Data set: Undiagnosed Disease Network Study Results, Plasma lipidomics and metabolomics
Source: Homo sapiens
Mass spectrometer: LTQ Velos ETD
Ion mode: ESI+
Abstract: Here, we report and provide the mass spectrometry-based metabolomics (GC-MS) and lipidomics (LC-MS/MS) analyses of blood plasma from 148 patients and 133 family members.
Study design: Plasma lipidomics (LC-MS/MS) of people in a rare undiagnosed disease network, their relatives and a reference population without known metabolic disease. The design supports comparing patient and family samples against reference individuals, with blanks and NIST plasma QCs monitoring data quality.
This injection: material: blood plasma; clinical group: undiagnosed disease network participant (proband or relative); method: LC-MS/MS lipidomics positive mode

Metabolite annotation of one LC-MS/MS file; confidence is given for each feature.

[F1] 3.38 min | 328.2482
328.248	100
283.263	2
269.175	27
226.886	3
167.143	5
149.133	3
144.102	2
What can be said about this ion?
The ion is C18H34NO4+.

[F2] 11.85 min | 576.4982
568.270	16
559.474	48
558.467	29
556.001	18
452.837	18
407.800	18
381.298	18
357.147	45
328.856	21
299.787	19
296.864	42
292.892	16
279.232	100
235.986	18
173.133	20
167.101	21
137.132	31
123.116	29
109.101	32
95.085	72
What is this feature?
The ion is C36H66NO4+.

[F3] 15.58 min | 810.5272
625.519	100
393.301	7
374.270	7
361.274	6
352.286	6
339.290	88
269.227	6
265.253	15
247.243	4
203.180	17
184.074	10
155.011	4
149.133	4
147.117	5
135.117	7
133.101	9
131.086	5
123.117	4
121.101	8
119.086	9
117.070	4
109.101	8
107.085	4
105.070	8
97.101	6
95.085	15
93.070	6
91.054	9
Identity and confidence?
phosphatidylserine; PS 38:5; C44H76NO10P; [M+H]+.

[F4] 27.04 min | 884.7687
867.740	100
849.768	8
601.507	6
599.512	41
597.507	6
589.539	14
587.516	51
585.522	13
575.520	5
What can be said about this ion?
The ion is C56H102NO6+. Class: Glycerolipids.

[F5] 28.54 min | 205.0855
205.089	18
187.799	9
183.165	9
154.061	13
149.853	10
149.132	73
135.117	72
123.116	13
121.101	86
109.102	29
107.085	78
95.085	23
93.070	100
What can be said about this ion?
The ion is C12H13O3+.

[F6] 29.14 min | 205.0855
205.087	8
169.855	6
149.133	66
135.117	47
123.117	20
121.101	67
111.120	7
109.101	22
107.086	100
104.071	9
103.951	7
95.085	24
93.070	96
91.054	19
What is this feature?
The ion is C12H13O3+.
